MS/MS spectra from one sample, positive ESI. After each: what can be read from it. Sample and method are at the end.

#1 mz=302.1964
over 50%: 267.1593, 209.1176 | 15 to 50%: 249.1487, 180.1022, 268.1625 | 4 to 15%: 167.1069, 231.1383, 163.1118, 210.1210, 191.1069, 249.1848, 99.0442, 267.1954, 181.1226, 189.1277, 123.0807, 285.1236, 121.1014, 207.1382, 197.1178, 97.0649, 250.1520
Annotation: C15H28NO5+; most likely C15H24O5 as [M+NH4]+. No structure assigned. It comes off at 182 s.
Peak assignments: 97.0649 = C6H9O+; 99.0442 = C5H7O2+; 121.1014 = C9H13+; 123.0807 = C8H11O+; 163.1118 = C11H15O+; 167.1069 = C10H15O2+; 181.1226 = C11H17O2+; 189.1277 = C13H17O+; 191.1069 = C12H15O2+; 197.1178 = C11H17O3+; 207.1382 = C13H19O2+; 209.1176 = C12H17O3+; 231.1383 = C15H19O2+; 249.1487 = C15H21O3+; 267.1593 = C15H23O4+

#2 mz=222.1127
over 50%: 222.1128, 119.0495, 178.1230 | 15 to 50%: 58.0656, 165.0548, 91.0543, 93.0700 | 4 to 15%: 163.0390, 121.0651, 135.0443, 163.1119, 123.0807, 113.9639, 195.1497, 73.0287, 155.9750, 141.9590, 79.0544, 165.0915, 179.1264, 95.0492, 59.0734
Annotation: Ion formula C12H16NO3+; adduct and structure open. It comes off at 187 s.
Peak assignments: 58.0656 = C3H8N+; 73.0287 = C3H5O2+; 79.0544 = C6H7+; 91.0543 = C7H7+; 93.0700 = C7H9+; 95.0492 = C6H7O+; 119.0495 = C8H7O+; 121.0651 = C8H9O+; 123.0807 = C8H11O+; 135.0443 = C8H7O2+; 163.0390 = C9H7O3+; 163.1119 = C11H15O+; 165.0548 = C9H9O3+; 165.0915 = C10H13O2+; 178.1230 = C11H16NO+; 222.1128 = C12H16NO3+ precursor

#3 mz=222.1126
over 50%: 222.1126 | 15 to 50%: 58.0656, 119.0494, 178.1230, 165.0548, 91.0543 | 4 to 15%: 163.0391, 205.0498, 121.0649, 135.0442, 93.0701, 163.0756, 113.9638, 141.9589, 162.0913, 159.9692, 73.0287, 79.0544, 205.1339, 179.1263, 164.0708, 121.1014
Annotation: Ion formula C12H16NO3+; adduct and structure open. It comes off at 198 s.
Peak assignments: 58.0656 = C3H8N+; 73.0287 = C3H5O2+; 79.0544 = C6H7+; 91.0543 = C7H7+; 93.0701 = C7H9+; 119.0494 = C8H7O+; 121.0649 = C8H9O+; 121.1014 = C9H13+; 135.0442 = C8H7O2+; 162.0913 = C10H12NO+; 163.0391 = C9H7O3+; 163.0756 = C10H11O2+; 164.0708 = C9H10NO2+; 165.0548 = C9H9O3+; 178.1230 = C11H16NO+; 222.1126 = C12H16NO3+ precursor

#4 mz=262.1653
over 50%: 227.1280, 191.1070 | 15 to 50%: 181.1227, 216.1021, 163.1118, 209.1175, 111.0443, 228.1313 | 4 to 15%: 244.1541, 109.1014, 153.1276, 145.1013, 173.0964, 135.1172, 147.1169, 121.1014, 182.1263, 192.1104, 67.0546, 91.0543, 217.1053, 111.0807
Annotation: C12H24NO5+; most likely C12H20O5 as [M+NH4]+. No structure assigned. It comes off at 198 s.
Peak assignments: 67.0546 = C5H7+; 91.0543 = C7H7+; 109.1014 = C8H13+; 111.0443 = C6H7O2+; 111.0807 = C7H11O+; 121.1014 = C9H13+; 135.1172 = C10H15+; 145.1013 = C11H13+; 147.1169 = C11H15+; 153.1276 = C10H17O+; 163.1118 = C11H15O+; 173.0964 = C12H13O+; 181.1227 = C11H17O2+; 191.1070 = C12H15O2+; 209.1175 = C12H17O3+; 227.1280 = C12H19O4+; 244.1541 = C12H22NO4+
Chance of each structure for C12H20O5 [M+NH4]+: 4-Oxododecanedioic acid, O=C(O)CCCCCCCC(=O)CCC(=O)O, p=0.30; 6-Oxododecanedioic acid, O=C(O)CCCCCC(=O)CCCCC(=O)O, p=0.04; not listed, p=0.66

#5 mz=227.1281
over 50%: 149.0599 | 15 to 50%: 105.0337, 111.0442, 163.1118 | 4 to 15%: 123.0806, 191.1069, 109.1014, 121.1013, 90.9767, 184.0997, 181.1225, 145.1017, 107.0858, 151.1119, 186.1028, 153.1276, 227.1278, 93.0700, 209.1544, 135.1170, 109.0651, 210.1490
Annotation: Ion formula C12H19O4+; adduct and structure open. May be an in-source fragment. It comes off at 199 s.
Peak assignments: 93.0700 = C7H9+; 105.0337 = C7H5O+; 107.0858 = C8H11+; 109.0651 = C7H9O+; 109.1014 = C8H13+; 111.0442 = C6H7O2+; 121.1013 = C9H13+; 123.0806 = C8H11O+; 135.1170 = C10H15+; 145.1017 = C11H13+; 149.0599 = C9H9O2+; 151.1119 = C10H15O+; 153.1276 = C10H17O+; 163.1118 = C11H15O+; 181.1225 = C11H17O2+; 191.1069 = C12H15O2+; 227.1278 = C12H19O4+ precursor

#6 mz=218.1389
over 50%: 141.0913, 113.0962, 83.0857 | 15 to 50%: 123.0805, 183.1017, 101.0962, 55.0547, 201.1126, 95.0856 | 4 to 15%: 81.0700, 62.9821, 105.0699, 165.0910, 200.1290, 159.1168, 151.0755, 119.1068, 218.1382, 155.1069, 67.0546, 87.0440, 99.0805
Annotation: Ion formula C10H20NO4+; adduct and structure open. It comes off at 200 s.
Peak assignments: 55.0547 = C4H7+; 67.0546 = C5H7+; 81.0700 = C6H9+; 83.0857 = C6H11+; 87.0440 = C4H7O2+; 95.0856 = C7H11+; 99.0805 = C6H11O+; 101.0962 = C6H13O+; 105.0699 = C8H9+; 113.0962 = C7H13O+; 119.1068 = C6H15O2+; 123.0805 = C8H11O+; 141.0913 = C8H13O2+; 151.0755 = C9H11O2+; 155.1069 = C9H15O2+; 165.0910 = C10H13O2+; 183.1017 = C10H15O3+; 200.1290 = C10H18NO3+; 201.1126 = C10H17O4+; 218.1382 = C10H20NO4+ precursor

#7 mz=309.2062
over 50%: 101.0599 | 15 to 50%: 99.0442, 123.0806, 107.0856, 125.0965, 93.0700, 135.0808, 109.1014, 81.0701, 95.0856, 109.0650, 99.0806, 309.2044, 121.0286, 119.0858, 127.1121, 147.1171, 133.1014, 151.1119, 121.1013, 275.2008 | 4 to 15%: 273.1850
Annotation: Ion formula C18H29O4+; adduct and structure open. It comes off at 202 s.
Peak assignments: 81.0701 = C6H9+; 93.0700 = C7H9+; 95.0856 = C7H11+; 99.0442 = C5H7O2+; 99.0806 = C6H11O+; 101.0599 = C5H9O2+; 107.0856 = C8H11+; 109.0650 = C7H9O+; 109.1014 = C8H13+; 119.0858 = C9H11+; 121.0286 = C7H5O2+; 121.1013 = C9H13+; 123.0806 = C8H11O+; 125.0965 = C8H13O+; 127.1121 = C8H15O+; 133.1014 = C10H13+; 135.0808 = C9H11O+; 147.1171 = C11H15+; 151.1119 = C10H15O+; 273.1850 = C18H25O2+; 309.2044 = C18H29O4+ precursor

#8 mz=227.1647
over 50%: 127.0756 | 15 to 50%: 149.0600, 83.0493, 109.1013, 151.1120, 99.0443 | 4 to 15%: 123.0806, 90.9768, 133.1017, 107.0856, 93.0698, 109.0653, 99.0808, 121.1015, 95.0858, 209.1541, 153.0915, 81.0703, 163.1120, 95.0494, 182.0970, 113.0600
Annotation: C13H23O3+; most likely C13H22O3 as [M+H]+. No structure assigned. It comes off at 204 s.
Peak assignments: 81.0703 = C6H9+; 83.0493 = C5H7O+; 93.0698 = C7H9+; 95.0494 = C6H7O+; 95.0858 = C7H11+; 99.0443 = C5H7O2+; 99.0808 = C6H11O+; 107.0856 = C8H11+; 109.0653 = C7H9O+; 109.1013 = C8H13+; 113.0600 = C6H9O2+; 121.1015 = C9H13+; 123.0806 = C8H11O+; 127.0756 = C7H11O2+; 133.1017 = C10H13+; 151.1120 = C10H15O+; 153.0915 = C9H13O2+; 163.1120 = C11H15O+; 209.1541 = C13H21O2+

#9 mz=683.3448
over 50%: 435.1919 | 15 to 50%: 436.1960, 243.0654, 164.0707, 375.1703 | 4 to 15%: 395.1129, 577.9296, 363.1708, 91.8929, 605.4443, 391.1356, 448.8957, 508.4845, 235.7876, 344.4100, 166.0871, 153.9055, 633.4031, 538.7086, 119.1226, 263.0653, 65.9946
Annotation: Not annotated. It comes off at 208 s.

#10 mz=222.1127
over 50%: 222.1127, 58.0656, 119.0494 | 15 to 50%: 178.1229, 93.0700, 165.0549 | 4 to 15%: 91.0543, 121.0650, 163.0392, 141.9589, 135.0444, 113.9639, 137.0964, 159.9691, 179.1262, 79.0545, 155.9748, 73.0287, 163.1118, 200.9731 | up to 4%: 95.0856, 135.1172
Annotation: Ion formula C12H16NO3+; adduct and structure open. It comes off at 209 s.
Peak assignments: 58.0656 = C3H8N+; 73.0287 = C3H5O2+; 79.0545 = C6H7+; 91.0543 = C7H7+; 93.0700 = C7H9+; 95.0856 = C7H11+; 119.0494 = C8H7O+; 121.0650 = C8H9O+; 135.0444 = C8H7O2+; 135.1172 = C10H15+; 137.0964 = C9H13O+; 163.0392 = C9H7O3+; 163.1118 = C11H15O+; 165.0549 = C9H9O3+; 178.1229 = C11H16NO+; 222.1127 = C12H16NO3+ precursor

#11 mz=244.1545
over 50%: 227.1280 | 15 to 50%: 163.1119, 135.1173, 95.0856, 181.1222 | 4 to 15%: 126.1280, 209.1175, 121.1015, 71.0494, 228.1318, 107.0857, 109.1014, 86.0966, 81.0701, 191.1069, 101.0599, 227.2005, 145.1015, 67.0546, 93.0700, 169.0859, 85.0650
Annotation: Ion formula C12H22NO4+; adduct and structure open. It comes off at 215 s.
Peak assignments: 67.0546 = C5H7+; 71.0494 = C4H7O+; 81.0701 = C6H9+; 85.0650 = C5H9O+; 93.0700 = C7H9+; 95.0856 = C7H11+; 101.0599 = C5H9O2+; 107.0857 = C8H11+; 109.1014 = C8H13+; 121.1015 = C9H13+; 135.1173 = C10H15+; 145.1015 = C11H13+; 163.1119 = C11H15O+; 169.0859 = C9H13O3+; 181.1222 = C11H17O2+; 191.1069 = C12H15O2+; 209.1175 = C12H17O3+; 227.1280 = C12H19O4+

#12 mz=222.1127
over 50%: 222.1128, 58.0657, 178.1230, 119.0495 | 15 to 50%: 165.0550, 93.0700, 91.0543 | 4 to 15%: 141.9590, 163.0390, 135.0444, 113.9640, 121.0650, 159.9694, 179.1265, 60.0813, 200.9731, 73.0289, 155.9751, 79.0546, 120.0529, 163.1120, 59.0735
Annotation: Ion formula C12H16NO3+; adduct and structure open. It comes off at 220 s.
Peak assignments: 58.0657 = C3H8N+; 60.0813 = C3H10N+; 73.0289 = C3H5O2+; 79.0546 = C6H7+; 91.0543 = C7H7+; 93.0700 = C7H9+; 119.0495 = C8H7O+; 121.0650 = C8H9O+; 135.0444 = C8H7O2+; 163.0390 = C9H7O3+; 163.1120 = C11H15O+; 165.0550 = C9H9O3+; 178.1230 = C11H16NO+; 222.1128 = C12H16NO3+ precursor

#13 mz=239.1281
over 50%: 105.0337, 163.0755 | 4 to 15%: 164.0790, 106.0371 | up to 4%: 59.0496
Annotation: C13H19O4+; most likely C13H18O4 as [M+H]+. No structure assigned. It comes off at 225 s.
Peak assignments: 105.0337 = C7H5O+; 163.0755 = C10H11O2+
Chance of each structure for C13H18O4 [M+H]+: 2-[2-(2-methoxyethoxy)ethoxy]-1-phenylethanone, COCCOCCOCC(=O)c1ccccc1, p=0.14; 1-(2-hydroxypropoxy)propan-2-yl benzoate, CC(O)COCC(C)OC(=O)c1ccccc1, p=0.09; not listed, p=0.77

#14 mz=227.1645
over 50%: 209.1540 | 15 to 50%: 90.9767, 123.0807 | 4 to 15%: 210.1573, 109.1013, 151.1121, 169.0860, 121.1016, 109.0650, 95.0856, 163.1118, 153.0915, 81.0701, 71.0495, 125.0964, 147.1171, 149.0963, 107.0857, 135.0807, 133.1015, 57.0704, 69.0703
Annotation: C13H23O3+; most likely C13H22O3 as [M+H]+. No structure assigned. It comes off at 226 s.
Peak assignments: 57.0704 = C4H9+; 69.0703 = C5H9+; 71.0495 = C4H7O+; 81.0701 = C6H9+; 95.0856 = C7H11+; 107.0857 = C8H11+; 109.0650 = C7H9O+; 109.1013 = C8H13+; 121.1016 = C9H13+; 123.0807 = C8H11O+; 125.0964 = C8H13O+; 133.1015 = C10H13+; 147.1171 = C11H15+; 149.0963 = C10H13O+; 151.1121 = C10H15O+; 153.0915 = C9H13O2+; 163.1118 = C11H15O+; 169.0860 = C9H13O3+; 209.1540 = C13H21O2+

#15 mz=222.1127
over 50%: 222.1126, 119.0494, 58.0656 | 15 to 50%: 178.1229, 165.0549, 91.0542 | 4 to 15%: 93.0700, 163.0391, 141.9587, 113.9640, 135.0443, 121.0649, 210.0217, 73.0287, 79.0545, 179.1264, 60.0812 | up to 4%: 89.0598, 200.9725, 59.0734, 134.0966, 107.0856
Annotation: Ion formula C12H16NO3+; adduct and structure open. It comes off at 239 s.
Peak assignments: 58.0656 = C3H8N+; 60.0812 = C3H10N+; 73.0287 = C3H5O2+; 79.0545 = C6H7+; 91.0542 = C7H7+; 93.0700 = C7H9+; 107.0856 = C8H11+; 119.0494 = C8H7O+; 121.0649 = C8H9O+; 134.0966 = C9H12N+; 135.0443 = C8H7O2+; 163.0391 = C9H7O3+; 165.0549 = C9H9O3+; 178.1229 = C11H16NO+; 222.1126 = C12H16NO3+ precursor

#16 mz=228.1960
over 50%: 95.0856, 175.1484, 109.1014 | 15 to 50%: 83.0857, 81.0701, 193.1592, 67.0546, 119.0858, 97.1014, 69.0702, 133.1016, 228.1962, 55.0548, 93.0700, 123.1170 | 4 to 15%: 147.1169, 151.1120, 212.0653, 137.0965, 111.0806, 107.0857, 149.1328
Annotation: Ion formula C13H26NO2+; adduct and structure open. It comes off at 243 s.
Peak assignments: 55.0548 = C4H7+; 67.0546 = C5H7+; 69.0702 = C5H9+; 81.0701 = C6H9+; 83.0857 = C6H11+; 93.0700 = C7H9+; 95.0856 = C7H11+; 97.1014 = C7H13+; 107.0857 = C8H11+; 109.1014 = C8H13+; 111.0806 = C7H11O+; 119.0858 = C9H11+; 123.1170 = C9H15+; 133.1016 = C10H13+; 147.1169 = C11H15+; 149.1328 = C11H17+; 151.1120 = C10H15O+; 175.1484 = C13H19+; 193.1592 = C13H21O+; 228.1962 = C13H26NO2+ precursor

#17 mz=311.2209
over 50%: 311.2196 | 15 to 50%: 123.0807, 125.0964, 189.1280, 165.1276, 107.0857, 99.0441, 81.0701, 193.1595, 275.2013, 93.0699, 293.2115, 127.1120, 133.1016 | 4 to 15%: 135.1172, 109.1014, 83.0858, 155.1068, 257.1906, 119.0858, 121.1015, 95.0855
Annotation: Unassigned. It comes off at 244 s.

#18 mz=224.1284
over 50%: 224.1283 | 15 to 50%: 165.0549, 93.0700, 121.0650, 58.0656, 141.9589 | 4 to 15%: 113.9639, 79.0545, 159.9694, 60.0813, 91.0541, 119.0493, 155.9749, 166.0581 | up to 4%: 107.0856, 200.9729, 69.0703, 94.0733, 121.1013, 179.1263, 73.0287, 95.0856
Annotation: Ion formula C12H18NO3+; adduct and structure open. It comes off at 250 s.
Peak assignments: 58.0656 = C3H8N+; 60.0813 = C3H10N+; 69.0703 = C5H9+; 73.0287 = C3H5O2+; 79.0545 = C6H7+; 91.0541 = C7H7+; 93.0700 = C7H9+; 95.0856 = C7H11+; 107.0856 = C8H11+; 119.0493 = C8H7O+; 121.0650 = C8H9O+; 121.1013 = C9H13+; 165.0549 = C9H9O3+; 224.1283 = C12H18NO3+ precursor

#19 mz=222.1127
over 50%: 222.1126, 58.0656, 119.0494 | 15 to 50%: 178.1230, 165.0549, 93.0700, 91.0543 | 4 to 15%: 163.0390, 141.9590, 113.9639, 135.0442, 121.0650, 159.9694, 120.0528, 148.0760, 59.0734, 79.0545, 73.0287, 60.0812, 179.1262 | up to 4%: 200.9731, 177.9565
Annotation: Ion formula C12H16NO3+; adduct and structure open. It comes off at 251 s.
Peak assignments: 58.0656 = C3H8N+; 60.0812 = C3H10N+; 73.0287 = C3H5O2+; 79.0545 = C6H7+; 91.0543 = C7H7+; 93.0700 = C7H9+; 119.0494 = C8H7O+; 121.0650 = C8H9O+; 135.0442 = C8H7O2+; 148.0760 = C9H10NO+; 163.0390 = C9H7O3+; 165.0549 = C9H9O3+; 178.1230 = C11H16NO+; 222.1126 = C12H16NO3+ precursor

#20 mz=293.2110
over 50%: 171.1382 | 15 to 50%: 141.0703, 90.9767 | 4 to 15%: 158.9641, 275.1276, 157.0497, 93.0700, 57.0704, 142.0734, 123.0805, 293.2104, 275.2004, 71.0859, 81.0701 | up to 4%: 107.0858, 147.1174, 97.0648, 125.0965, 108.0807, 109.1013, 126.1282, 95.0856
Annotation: Ion formula C18H29O3+; adduct and structure open. It comes off at 253 s.
Peak assignments: 57.0704 = C4H9+; 71.0859 = C5H11+; 81.0701 = C6H9+; 93.0700 = C7H9+; 123.0805 = C8H11O+; 141.0703 = C11H9+; 171.1382 = C10H19O2+; 275.2004 = C18H27O2+; 293.2104 = C18H29O3+ precursor

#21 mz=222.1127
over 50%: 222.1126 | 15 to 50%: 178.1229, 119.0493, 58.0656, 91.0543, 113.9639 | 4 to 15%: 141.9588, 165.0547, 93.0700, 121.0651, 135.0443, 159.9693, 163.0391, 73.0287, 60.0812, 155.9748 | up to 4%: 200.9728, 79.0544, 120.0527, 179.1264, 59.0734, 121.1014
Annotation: Ion formula C12H16NO3+; adduct and structure open. It comes off at 262 s.
Peak assignments: 58.0656 = C3H8N+; 60.0812 = C3H10N+; 73.0287 = C3H5O2+; 79.0544 = C6H7+; 91.0543 = C7H7+; 93.0700 = C7H9+; 119.0493 = C8H7O+; 121.0651 = C8H9O+; 121.1014 = C9H13+; 135.0443 = C8H7O2+; 163.0391 = C9H7O3+; 165.0547 = C9H9O3+; 178.1229 = C11H16NO+; 222.1126 = C12H16NO3+ precursor

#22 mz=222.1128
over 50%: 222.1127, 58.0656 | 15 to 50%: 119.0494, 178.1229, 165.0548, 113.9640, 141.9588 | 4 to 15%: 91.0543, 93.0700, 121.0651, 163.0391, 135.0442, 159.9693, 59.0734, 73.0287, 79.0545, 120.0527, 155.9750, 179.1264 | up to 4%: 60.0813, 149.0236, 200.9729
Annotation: Ion formula C12H16NO3+; adduct and structure open. It comes off at 273 s.
Peak assignments: 58.0656 = C3H8N+; 60.0813 = C3H10N+; 73.0287 = C3H5O2+; 79.0545 = C6H7+; 91.0543 = C7H7+; 93.0700 = C7H9+; 119.0494 = C8H7O+; 121.0651 = C8H9O+; 135.0442 = C8H7O2+; 149.0236 = C8H5O3+; 163.0391 = C9H7O3+; 165.0548 = C9H9O3+; 178.1229 = C11H16NO+; 222.1127 = C12H16NO3+ precursor

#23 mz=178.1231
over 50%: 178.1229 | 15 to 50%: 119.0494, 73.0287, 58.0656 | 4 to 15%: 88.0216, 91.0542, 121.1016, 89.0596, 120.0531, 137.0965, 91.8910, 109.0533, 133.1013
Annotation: Ion formula C11H16NO+; adduct and structure open. It comes off at 281 s.
Peak assignments: 58.0656 = C3H8N+; 91.0542 = C7H7+; 109.0533 = C6H7NO+•; 119.0494 = C8H7O+; 121.1016 = C9H13+; 133.1013 = C10H13+; 137.0965 = C9H13O+; 178.1229 = C11H16NO+ precursor
Chance of each structure for C11H16NO [M]+: trimethyl(phenacyl)azanium, C[N+](C)(C)CC(=O)c1ccccc1, p=0.26; (2-formylphenyl)methyl-trimethylazanium, C[N+](C)(C)Cc1ccccc1C=O, p=0.20; (3-formylphenyl)methyl-trimethylazanium, C[N+](C)(C)Cc1cccc(C=O)c1, p=0.13; [(E)-2-(4-hydroxyphenyl)ethenyl]-trimethylazanium, C[N+](C)(C)C=Cc1ccc(O)cc1, p=0.12; (4-formylphenyl)methyl-trimethylazanium, C[N+](C)(C)Cc1ccc(C=O)cc1, p=0.05; not listed, p=0.24

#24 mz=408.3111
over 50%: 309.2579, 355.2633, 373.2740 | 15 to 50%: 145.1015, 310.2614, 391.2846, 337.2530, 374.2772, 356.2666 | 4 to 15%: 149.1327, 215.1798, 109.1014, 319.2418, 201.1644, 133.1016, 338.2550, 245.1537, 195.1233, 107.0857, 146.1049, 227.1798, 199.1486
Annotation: C24H38O4, [M+NH4]+: 12-Ketolithocholic acid or an isomer (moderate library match). CC(CCC(=O)O)C1CCC2C3CCC4CC(O)CCC4(C)C3CC(=O)C12C. It comes off at 282 s.
Peak assignments: 107.0857 = C8H11+; 109.1014 = C8H13+; 133.1016 = C10H13+; 145.1015 = C11H13+; 149.1327 = C11H17+; 199.1486 = C15H19+; 201.1644 = C15H21+; 215.1798 = C16H23+; 309.2579 = C23H33+; 337.2530 = C24H33O+; 355.2633 = C24H35O2+; 373.2740 = C24H37O3+; 391.2846 = C24H39O4+

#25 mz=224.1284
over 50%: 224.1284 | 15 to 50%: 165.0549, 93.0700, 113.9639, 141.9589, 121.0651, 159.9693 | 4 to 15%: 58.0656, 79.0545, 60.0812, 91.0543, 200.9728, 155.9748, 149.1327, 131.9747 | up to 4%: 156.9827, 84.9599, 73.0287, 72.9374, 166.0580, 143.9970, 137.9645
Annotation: Ion formula C12H18NO3+; adduct and structure open. It comes off at 284 s.
Peak assignments: 58.0656 = C3H8N+; 60.0812 = C3H10N+; 73.0287 = C3H5O2+; 79.0545 = C6H7+; 91.0543 = C7H7+; 93.0700 = C7H9+; 121.0651 = C8H9O+; 149.1327 = C11H17+; 165.0549 = C9H9O3+; 224.1284 = C12H18NO3+ precursor

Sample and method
Species: Homo sapiens
Instrument: Q Exactive
Study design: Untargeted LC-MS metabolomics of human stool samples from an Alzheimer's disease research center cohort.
Material: stool
Study: U19 Stanford ADRC Samples
Keywords: metabolomics, stool samples
